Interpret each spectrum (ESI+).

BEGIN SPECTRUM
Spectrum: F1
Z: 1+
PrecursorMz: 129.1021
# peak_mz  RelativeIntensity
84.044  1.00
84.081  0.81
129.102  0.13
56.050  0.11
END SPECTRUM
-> Main product ions: 84.081 C5H10N+, 84.044 C4H6NO+, 56.050 C3H6N+. The ion is C6H13N2O+. May be an in-source fragment. Confidence 1.00. Retention 651 s. Energy setting: 50.

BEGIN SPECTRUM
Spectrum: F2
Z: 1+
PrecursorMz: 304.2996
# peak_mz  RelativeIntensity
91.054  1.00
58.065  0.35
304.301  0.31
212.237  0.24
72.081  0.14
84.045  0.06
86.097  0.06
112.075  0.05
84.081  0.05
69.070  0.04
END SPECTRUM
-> Peaks explained: 91.054 C7H7+, 58.065 C3H8N+. The ion is C21H38N+. Class: Benzene and substituted derivatives. Confidence 1.00. Retention 652 s. Energy setting: 50.

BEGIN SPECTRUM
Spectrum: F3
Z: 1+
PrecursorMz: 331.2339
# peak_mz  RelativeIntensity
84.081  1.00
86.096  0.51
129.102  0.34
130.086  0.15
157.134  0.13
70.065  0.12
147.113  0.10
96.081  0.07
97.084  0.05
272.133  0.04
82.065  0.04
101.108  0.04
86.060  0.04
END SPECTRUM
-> Fragments: 157.134 C8H17N2O+, 130.086 C6H12NO2+, 129.102 C6H13N2O+, 86.096 C5H12N+, 84.081 C5H10N+, 70.065 C4H8N+. C15H31N4O4+; most likely C15H30N4O4 as [M+H]+. No structure assigned. Class: Polypeptides. Confidence 0.99. Retention 652 s. Energy setting: 50.

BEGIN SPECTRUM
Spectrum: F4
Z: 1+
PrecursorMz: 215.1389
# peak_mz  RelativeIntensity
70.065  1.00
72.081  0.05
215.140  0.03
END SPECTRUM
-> Main product ions: 72.081 C4H10N+, 70.065 C4H8N+. The ion is C10H19N2O3+. Class: Carboxylic acids and derivatives. May be an in-source fragment. Confidence 1.00. Retention 650 s. Energy setting: 50.

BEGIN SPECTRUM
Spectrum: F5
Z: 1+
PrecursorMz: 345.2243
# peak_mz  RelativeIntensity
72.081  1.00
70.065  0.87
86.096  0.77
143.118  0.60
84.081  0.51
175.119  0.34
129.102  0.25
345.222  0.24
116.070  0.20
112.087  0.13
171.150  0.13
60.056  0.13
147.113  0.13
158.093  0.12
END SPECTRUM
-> C14H29N6O4+; most likely C14H28N6O4 as [M+H]+. No structure assigned. Confidence 0.95. Retention 651 s. Energy setting: 50.

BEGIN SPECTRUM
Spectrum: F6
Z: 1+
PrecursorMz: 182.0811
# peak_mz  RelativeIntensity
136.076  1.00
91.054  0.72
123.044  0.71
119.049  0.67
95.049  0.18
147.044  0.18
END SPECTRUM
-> The precursor loses CH2O2 (formic acid (or H2O + CO)) to 136.076. Characteristic ions: 136.076 tyrosine immonium, 91.054 benzyl/tropylium. [M+H]+ of Tyrosine (C9H11NO3); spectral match. NC(Cc1ccc(O)cc1)C(=O)O. Belongs to Organic acids and derivatives / Carboxylic acids and derivatives. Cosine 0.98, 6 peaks. Retention 654 s. Energy setting: 50.

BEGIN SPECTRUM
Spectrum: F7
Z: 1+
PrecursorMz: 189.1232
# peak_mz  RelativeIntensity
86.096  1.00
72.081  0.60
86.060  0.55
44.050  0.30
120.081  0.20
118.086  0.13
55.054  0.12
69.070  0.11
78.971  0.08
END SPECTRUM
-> Fragment formulas: 86.096 C5H12N+, 86.060 C4H8NO+, 72.081 C4H10N+. The ion is C8H17N2O3+. Class: Carboxylic acids and derivatives. May be an in-source fragment. Confidence 1.00. Retention 650 s. Energy setting: 50.

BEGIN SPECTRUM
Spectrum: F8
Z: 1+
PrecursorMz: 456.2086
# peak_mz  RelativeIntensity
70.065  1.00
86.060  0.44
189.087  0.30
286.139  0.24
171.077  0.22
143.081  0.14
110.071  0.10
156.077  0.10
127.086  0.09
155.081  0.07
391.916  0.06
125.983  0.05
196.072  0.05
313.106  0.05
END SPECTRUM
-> Fragment formulas: 189.087 C7H13N2O4+, 86.060 C4H8NO+, 70.065 C4H8N+. C19H30N5O8+; most likely C19H29N5O8 as [M+H]+. No structure assigned. Confidence 0.98. Retention 653 s. Energy setting: 50.

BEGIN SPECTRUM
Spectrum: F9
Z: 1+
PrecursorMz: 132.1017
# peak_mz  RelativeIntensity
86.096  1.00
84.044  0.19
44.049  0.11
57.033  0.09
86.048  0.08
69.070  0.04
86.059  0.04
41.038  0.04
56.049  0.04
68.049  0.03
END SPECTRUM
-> [M+H]+ of C6H13NO2. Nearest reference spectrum Leucine, CC(C)CC(N)C(=O)O; the fit is partial, so an isomer is as likely. Alternative with the same formula: Norleucine (CCCCC(N)C(=O)O). Compound class: Organic acids and derivatives > Carboxylic acids and derivatives. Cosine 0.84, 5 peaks. Retention 655 s. Energy setting: 50.

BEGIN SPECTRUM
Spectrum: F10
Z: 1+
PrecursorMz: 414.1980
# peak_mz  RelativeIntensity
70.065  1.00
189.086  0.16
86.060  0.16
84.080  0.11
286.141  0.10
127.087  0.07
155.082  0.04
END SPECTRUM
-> C17H28N5O7+; most likely C17H27N5O7 as [M+H]+. No structure assigned. Confidence 0.94. Retention 653 s. Energy setting: 50.

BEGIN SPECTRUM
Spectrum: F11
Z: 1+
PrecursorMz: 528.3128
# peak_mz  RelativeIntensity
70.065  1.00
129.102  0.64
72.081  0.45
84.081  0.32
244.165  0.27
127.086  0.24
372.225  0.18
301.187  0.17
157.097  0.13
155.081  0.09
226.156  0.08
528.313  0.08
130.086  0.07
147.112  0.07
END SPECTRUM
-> Peaks explained: 244.165 C11H22N3O3+, 129.102 C6H13N2O+, 127.086 C6H11N2O+, 84.081 C5H10N+, 72.081 C4H10N+, 70.065 C4H8N+. C23H42N7O7+; most likely C23H41N7O7 as [M+H]+. No structure assigned. Class: Polypeptides. Confidence 0.99. Retention 656 s. Energy setting: 50.

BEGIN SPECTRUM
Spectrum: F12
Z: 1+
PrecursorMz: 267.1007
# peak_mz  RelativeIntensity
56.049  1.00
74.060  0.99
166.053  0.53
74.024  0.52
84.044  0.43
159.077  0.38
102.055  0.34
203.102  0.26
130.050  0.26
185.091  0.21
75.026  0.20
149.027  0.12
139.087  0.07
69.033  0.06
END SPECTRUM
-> Assigned ions: 166.053 C5H12NO3S+, 74.060 C3H8NO+, 56.049 C3H6N+. C9H19N2O5S+; most likely C9H18N2O5S as [M+H]+. No structure assigned. Class: Carboxylic acids and derivatives. Confidence 1.00. Retention 651 s. Energy setting: 50.
Structure candidates for C9H18N2O5S [M+H]+, most likely first: CC(O)C(N)C(=O)NC(CCS(C)=O)C(=O)O 0.31 | something else 0.69

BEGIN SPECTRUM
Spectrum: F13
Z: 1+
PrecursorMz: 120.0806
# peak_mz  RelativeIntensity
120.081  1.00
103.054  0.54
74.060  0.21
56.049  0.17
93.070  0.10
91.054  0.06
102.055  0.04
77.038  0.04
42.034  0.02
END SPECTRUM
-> Fragment formulas: 103.054 C8H7+, 93.070 C7H9+, 91.054 C7H7+, 56.049 C3H6N+. The ion is C8H10N+. May be an in-source fragment. Confidence 1.00. Retention 651 s. Energy setting: 50.

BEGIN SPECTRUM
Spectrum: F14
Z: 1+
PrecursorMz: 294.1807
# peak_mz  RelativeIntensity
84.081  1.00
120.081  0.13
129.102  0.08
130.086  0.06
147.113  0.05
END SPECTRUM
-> Fragments: 130.086 C6H12NO2+, 129.102 C6H13N2O+, 120.081 C8H10N+, 84.081 C5H10N+. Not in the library, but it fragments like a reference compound (NCCCCC(NC(=O)Cc1ccccc1)C(=O)O) offset by +29.0265 = +CH3N. Formula C15H23N3O3, [M+H]+. Treat the relationship as a lead only. Retention 655 s. Energy setting: 50.

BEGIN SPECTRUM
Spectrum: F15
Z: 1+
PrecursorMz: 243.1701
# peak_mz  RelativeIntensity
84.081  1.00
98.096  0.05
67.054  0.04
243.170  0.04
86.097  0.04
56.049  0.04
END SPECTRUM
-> Peaks explained: 98.096 C6H12N+, 84.081 C5H10N+. The ion is C12H23N2O3+. Class: Carboxylic acids and derivatives. Confidence 0.99. Retention 654 s. Energy setting: 50.

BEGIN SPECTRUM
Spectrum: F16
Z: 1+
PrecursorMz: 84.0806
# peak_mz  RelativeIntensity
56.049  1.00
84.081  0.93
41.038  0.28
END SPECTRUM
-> Assigned ions: 56.049 C3H6N+, 41.038 C3H5+. The ion is C5H10N+. Confidence 1.00. Retention 650 s. Energy setting: 50.
Structure candidates, most likely first: Prolinol, OCC1CCCN1 as [M+H-H2O]+ 0.13 | piperidin-3-ol, OC1CCCNC1 as [M+H-H2O]+ 0.10 | Tetrahydropyridine, C1=CNCCC1 as [M+H]+ 0.05 | something else 0.72

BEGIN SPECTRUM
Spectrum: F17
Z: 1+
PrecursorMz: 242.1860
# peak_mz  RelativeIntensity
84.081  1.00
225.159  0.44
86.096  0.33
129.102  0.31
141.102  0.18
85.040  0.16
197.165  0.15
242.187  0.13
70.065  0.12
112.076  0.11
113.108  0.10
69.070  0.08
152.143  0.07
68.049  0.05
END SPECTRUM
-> Assigned ions: 225.159 C12H21N2O2+, 129.102 C6H13N2O+, 86.096 C5H12N+, 84.081 C5H10N+. C12H24N3O2+; most likely C12H23N3O2 as [M+H]+. No structure assigned. Confidence 0.76. Retention 652 s. Energy setting: 50.
Structure candidates for C12H23N3O2 [M+H]+, most likely first: 3-(4-aminobutyl)-6-(2-methylpropyl)piperazine-2,5-dione, CC(C)CC1NC(=O)C(CCCCN)NC1=O 0.24 | 3-(4-aminobutyl)-6-[(2S)-butan-2-yl]piperazine-2,5-dione, CCC(C)C1NC(=O)C(CCCCN)NC1=O (in silico) 0.04 | something else 0.72

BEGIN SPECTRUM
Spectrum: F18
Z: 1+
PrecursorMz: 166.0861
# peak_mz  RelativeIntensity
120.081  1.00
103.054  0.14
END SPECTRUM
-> Assigned ions: 120.081 C8H10N+, 103.054 C8H7+. [M+H]+ of Phenylalanine (C9H11NO2); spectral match. NC(Cc1ccccc1)C(=O)O. (Organic acids and derivatives / Carboxylic acids and derivatives). Retention 654 s. Energy setting: 50.

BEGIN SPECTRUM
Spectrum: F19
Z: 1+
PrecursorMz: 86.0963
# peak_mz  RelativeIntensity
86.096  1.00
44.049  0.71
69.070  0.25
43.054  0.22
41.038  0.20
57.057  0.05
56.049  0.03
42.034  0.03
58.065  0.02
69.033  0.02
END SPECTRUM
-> The ion is C5H12N+. May be an in-source fragment. Confidence 1.00. Retention 655 s. Energy setting: 50.

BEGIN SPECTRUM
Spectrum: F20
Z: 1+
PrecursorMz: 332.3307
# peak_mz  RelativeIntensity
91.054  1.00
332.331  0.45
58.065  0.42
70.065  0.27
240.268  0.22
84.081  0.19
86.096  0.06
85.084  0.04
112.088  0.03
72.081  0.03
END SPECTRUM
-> Main product ions: 240.268 C16H34N+, 91.054 C7H7+, 70.065 C4H8N+, 58.065 C3H8N+. The ion is C23H42N+. Class: Benzene and substituted derivatives. Confidence 1.00. Retention 651 s. Energy setting: 50.

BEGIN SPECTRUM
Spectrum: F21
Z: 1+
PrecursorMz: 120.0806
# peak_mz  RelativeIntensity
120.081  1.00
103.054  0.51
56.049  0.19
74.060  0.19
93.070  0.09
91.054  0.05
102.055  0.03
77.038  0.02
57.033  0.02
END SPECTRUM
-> Fragment formulas: 103.054 C8H7+, 93.070 C7H9+, 91.054 C7H7+, 77.038 C6H5+, 56.049 C3H6N+. The ion is C8H10N+. May be an in-source fragment. Confidence 1.00. Retention 656 s. Energy setting: 50.

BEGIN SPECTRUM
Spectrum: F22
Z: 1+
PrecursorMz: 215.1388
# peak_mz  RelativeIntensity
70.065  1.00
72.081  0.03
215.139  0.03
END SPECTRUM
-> The ion is C10H19N2O3+. Class: Carboxylic acids and derivatives. May be an in-source fragment. Confidence 1.00. Retention 655 s. Energy setting: 50.

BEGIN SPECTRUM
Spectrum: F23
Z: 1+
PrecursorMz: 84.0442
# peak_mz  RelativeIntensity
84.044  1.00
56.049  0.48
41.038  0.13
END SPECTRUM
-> Main product ions: 56.049 C3H6N+, 41.038 C3H5+. The ion is C4H6NO+. May be an in-source fragment. Confidence 1.00. Retention 651 s. Energy setting: 50.

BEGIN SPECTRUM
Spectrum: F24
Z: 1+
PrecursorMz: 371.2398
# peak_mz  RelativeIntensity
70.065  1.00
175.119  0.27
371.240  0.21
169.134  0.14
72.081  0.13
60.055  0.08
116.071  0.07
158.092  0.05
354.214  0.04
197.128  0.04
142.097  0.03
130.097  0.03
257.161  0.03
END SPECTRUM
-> The ion is C16H31N6O4+. Class: Polypeptides. Confidence 1.00. Retention 652 s. Energy setting: 50.

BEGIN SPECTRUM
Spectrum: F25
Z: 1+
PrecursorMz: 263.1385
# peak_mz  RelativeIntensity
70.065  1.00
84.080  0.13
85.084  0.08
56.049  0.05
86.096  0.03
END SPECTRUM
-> Main product ions: 84.080 C5H10N+, 70.065 C4H8N+, 56.049 C3H6N+. C14H19N2O3+; most likely C14H18N2O3 as [M+H]+. No structure assigned. Confidence 0.97. Retention 653 s. Energy setting: 50.
Structure candidates for C14H18N2O3 [M+H]+, most likely first: Prolylyphenylalanine, O=C(O)C(Cc1ccccc1)NC(=O)C1CCCN1 0.16 | something else 0.84

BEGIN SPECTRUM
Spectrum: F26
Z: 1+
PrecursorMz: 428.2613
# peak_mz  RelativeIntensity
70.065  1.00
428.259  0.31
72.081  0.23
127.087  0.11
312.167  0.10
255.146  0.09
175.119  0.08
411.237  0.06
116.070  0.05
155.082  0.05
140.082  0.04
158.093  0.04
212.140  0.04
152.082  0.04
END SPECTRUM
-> Fragments: 127.087 C6H11N2O+, 72.081 C4H10N+, 70.065 C4H8N+. C18H34N7O5+; most likely C18H33N7O5 as [M+H]+. No structure assigned. Class: Polypeptides. Confidence 0.99. Retention 652 s. Energy setting: 50.
Structure candidates for C18H33N7O5 [M+H]+, most likely first: CC(C)C(N)C(=O)NCC(=O)N1CCCC1C(=O)NC(CCCNC(=N)N)C(=O)O (in silico) 0.11 | something else 0.89

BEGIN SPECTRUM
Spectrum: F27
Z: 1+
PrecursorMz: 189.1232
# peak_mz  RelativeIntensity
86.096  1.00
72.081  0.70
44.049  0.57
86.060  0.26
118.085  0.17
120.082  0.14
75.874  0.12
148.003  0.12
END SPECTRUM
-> Fragment formulas: 86.096 C5H12N+, 72.081 C4H10N+. The ion is C8H17N2O3+. Class: Carboxylic acids and derivatives. May be an in-source fragment. Confidence 1.00. Retention 656 s. Energy setting: 50.

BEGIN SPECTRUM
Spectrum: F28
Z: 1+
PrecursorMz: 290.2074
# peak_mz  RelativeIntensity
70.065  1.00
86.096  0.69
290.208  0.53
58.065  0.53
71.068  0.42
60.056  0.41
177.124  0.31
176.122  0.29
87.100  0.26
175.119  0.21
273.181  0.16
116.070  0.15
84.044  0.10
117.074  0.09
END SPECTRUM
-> Formula only (level 4): C13H27N3O4, [M+H]+. Retention 654 s. Energy setting: 50.

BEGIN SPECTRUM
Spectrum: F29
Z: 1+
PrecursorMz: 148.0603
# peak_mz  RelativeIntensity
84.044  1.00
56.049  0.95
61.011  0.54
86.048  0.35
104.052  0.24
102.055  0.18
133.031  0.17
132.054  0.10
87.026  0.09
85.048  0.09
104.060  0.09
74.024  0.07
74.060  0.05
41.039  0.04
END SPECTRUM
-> Assigned ions: 102.055 C4H8NO2+, 84.044 C4H6NO+, 56.049 C3H6N+. The ion is C5H10NO4+. Class: Carboxylic acids and derivatives. May be an in-source fragment. Confidence 1.00. Retention 653 s. Energy setting: 50.

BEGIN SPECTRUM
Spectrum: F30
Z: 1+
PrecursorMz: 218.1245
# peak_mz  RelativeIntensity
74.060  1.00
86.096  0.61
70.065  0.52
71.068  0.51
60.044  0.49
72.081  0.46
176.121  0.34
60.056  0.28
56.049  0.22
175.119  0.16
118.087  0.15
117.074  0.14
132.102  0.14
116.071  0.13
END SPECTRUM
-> Assigned ions: 86.096 C5H12N+, 74.060 C3H8NO+, 70.065 C4H8N+, 60.044 C2H6NO+. C7H16N5O3+; most likely C7H15N5O3 as [M+H]+. No structure assigned. Class: Carboxylic acids and derivatives. Confidence 0.95. Retention 655 s. Energy setting: 50.

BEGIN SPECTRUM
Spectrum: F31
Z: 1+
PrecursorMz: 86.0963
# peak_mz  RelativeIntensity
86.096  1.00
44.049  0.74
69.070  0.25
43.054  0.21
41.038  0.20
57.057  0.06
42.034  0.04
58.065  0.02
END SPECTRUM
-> Main product ions: 69.070 C5H9+, 44.049 C2H6N+, 43.054 C3H7+, 42.034 C2H4N+, 41.038 C3H5+. The ion is C5H12N+. May be an in-source fragment. Confidence 1.00. Retention 650 s. Energy setting: 50.

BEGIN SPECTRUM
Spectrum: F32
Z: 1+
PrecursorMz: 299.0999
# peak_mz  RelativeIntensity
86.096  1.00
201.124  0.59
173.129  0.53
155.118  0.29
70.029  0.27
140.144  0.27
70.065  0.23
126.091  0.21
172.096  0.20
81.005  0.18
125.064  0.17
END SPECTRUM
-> Peaks explained: 201.124 C9H17N2O3+, 86.096 C5H12N+. C9H20N2O7P+; most likely C9H19N2O7P as [M+H]+. No structure assigned. Class: Carboxylic acids and derivatives. Confidence 0.92. Retention 651 s. Energy setting: 50.
Structure candidates for C9H19N2O7P [M+H]+, most likely first: CCC(C)C(NC(=O)C(N)COP(=O)(O)O)C(=O)O (in silico) 0.08 | CC(C)CC(NC(=O)C(N)COP(=O)(O)O)C(=O)O (in silico) 0.04 | something else 0.88

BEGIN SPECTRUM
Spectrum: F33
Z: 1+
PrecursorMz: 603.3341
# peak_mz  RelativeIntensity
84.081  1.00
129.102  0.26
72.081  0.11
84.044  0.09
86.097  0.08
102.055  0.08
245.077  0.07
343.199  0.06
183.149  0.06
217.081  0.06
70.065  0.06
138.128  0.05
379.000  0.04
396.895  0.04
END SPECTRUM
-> C26H47N6O10+; most likely C26H46N6O10 as [M+H]+. No structure assigned. Confidence 0.99. Retention 652 s. Energy setting: 50.

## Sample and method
Sample origin: Escherichia coli
Mass spectrometer: Thermo Orbitrap Exploris 240
Sample: time: 2 h; strain: clinical isolate; dose: 4x MIC; material: culture supernatant
Dataset: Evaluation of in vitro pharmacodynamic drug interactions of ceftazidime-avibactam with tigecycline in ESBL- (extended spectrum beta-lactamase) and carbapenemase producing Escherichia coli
